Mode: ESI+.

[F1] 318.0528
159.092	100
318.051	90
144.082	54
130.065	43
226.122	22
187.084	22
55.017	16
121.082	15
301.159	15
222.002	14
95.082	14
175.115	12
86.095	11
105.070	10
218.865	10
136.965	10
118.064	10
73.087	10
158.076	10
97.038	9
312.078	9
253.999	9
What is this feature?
[M+Na]+ of C12H13N3O4S: Acetyl-sulfamethoxazole, CC(=O)Nc1ccc(S(=O)(=O)Nc2cc(C)on2)cc1. This ion alone may not settle the call. Confidence 0.90.
Peaks: 55.017 C3H3O+; 105.070 C8H9+; 118.064 C8H8N+; 130.065 C9H8N+; 144.082 C10H10N+; 159.092 C10H11N2+; 187.084 C9H12N2NaO+; 318.051 precursor

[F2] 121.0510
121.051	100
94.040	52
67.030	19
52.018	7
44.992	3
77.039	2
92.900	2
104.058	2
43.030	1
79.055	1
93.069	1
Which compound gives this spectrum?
Level 2: Purine | C5H4N4 | [M+H]+ | c1ncc2nc[nH]c2n1.
Peaks: 52.018 C3H2N+ loss of C2H3N3; 67.030 C3H3N2+ loss of C2H2N2; 94.040 C4H4N3+ loss of HCN; 121.051 precursor

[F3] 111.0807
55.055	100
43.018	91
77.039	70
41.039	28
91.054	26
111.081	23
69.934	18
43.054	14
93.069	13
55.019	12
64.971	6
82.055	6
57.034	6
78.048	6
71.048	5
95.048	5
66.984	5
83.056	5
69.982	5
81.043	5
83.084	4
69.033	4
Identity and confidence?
The ion is C7H11O+. Confidence 0.99.
Peaks: 41.039 C3H5+ loss of C4H6O; 43.018 C2H3O+ loss of C5H8; 43.054 C3H7+ loss of C4H4O; 55.055 C4H7+ loss of C3H4O; 57.034 C3H5O+ loss of C4H6; 69.033 C4H5O+ loss of C3H6; 77.039 C6H5+ loss of CH6O; 93.069 C7H9+ loss of H2O; 95.048 C6H7O+ loss of CH4; 111.081 precursor

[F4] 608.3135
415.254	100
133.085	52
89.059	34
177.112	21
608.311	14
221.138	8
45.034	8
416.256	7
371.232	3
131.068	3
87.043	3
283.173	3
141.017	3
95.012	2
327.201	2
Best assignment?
C24H50NO16+; most likely C24H46O16 as [M+NH4]+. No structure assigned. Confidence 0.93.
Structure candidates for C24H46O16 [M+NH4]+, most likely first: 0.18 O=C(O)C1OC(OCCOCCOCCOCCOCCOCCOCCOCCOCCO)C(O)C(O)C1O (in silico); 0.82 none of these
Peaks: 45.034 C2H5O+; 89.059 C4H9O2+; 133.085 C6H13O3+; 177.112 C8H17O4+; 221.138 C10H21O5+; 415.254 C18H39O10+; 608.311 precursor

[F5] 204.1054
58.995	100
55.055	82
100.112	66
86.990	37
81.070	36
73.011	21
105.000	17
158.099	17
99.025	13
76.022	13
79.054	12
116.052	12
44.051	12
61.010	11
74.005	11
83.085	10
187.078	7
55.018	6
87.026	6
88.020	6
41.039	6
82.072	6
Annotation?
C9H18NO2S+; most likely C9H17NO2S as [M+H]+. No structure assigned. Likely class: Carboxylic acids and derivatives. Confidence 0.95.
Structure candidates for C9H17NO2S [M+H]+, most likely first: 0.27 2-pentyl-1,3-thiazolidine-4-carboxylic acid, CCCCCC1NC(C(=O)O)CS1; 0.12 2-pentan-2-yl-1,3-thiazolidine-4-carboxylic acid, CCCC(C)C1NC(C(=O)O)CS1; 0.04 CC(C)CCC1NC(C(=O)O)CS1 (in silico); 0.03 CCC(C)CC1NC(C(=O)O)CS1 (in silico); 0.54 none of these
Peaks: 41.039 C3H5+; 55.018 C3H3O+; 55.055 C4H7+; 58.995 C2H3S+; 61.010 C2H5S+; 73.011 C3H5S+; 74.005 C2H4NS+; 76.022 C2H6NS+; 79.054 C6H7+; 81.070 C6H9+; 83.085 C6H11+; 86.990 C3H3OS+; 87.026 C4H7S+; 99.025 C5H7S+; 100.112 C6H14N+; 105.000 C3H5O2S+ loss of C6H13N; 116.052 C5H10NS+ loss of C4H8O2; 158.099 C8H16NS+ loss of CH2O2; 187.078 C9H15O2S+ loss of NH3

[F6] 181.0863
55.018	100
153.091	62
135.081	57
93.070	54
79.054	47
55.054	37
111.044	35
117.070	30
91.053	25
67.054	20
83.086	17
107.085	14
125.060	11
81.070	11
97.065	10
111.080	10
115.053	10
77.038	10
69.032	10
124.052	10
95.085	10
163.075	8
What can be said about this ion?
The ion is C10H13O3+. Confidence 0.98.
Peaks: 55.018 C3H3O+; 55.054 C4H7+; 67.054 C5H7+; 69.032 C4H5O+; 77.038 C6H5+; 79.054 C6H7+; 81.070 C6H9+; 83.086 C6H11+ loss of C4H2O3; 91.053 C7H7+ loss of C3H6O3; 93.070 C7H9+ loss of C3H4O3; 95.085 C7H11+ loss of C3H2O3; 97.065 C6H9O+ loss of C4H4O2; 107.085 C8H11+ loss of C2H2O3; 111.044 C6H7O2+ loss of C4H6O; 111.080 C7H11O+ loss of C3H2O2; 115.053 C9H7+ loss of CH6O3; 117.070 C9H9+ loss of CH2O2 + H2O; 125.060 C7H9O2+ loss of C3H4O; 135.081 C9H11O+ loss of CH2O2; 153.091 C9H13O2+ loss of CO; 163.075 C10H11O2+ loss of H2O

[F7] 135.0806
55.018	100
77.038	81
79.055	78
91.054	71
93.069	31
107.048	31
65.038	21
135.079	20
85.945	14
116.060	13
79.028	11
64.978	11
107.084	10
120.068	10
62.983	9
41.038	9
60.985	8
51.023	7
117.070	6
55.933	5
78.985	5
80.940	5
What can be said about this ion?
The ion is C9H11O+. Confidence 0.99.
Peaks: 41.038 C3H5+ loss of C6H6O; 51.023 C4H3+ loss of C5H8O; 55.018 C3H3O+ loss of C6H8; 65.038 C5H5+ loss of C4H6O; 77.038 C6H5+ loss of C3H6O; 79.055 C6H7+ loss of C3H4O; 91.054 C7H7+ loss of C2H4O; 93.069 C7H9+ loss of C2H2O; 107.048 C7H7O+ loss of C2H4; 117.070 C9H9+ loss of H2O; 135.079 precursor

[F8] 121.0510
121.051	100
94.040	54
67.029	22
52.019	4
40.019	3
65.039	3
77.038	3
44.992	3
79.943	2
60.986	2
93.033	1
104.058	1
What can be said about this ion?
[M+H]+ of Purine (C5H4N4); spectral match. c1ncc2nc[nH]c2n1.
Peaks: 40.019 C2H2N+ loss of C3H3N3; 52.019 C3H2N+ loss of C2H3N3; 67.029 C3H3N2+ loss of C2H2N2; 94.040 C4H4N3+ loss of HCN; 121.051 precursor

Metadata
Organism or sample type: Homo sapiens
Mass spectrometer: 6545 Q-TOF LC/MS
Run details: dose: 40 uL injection
Data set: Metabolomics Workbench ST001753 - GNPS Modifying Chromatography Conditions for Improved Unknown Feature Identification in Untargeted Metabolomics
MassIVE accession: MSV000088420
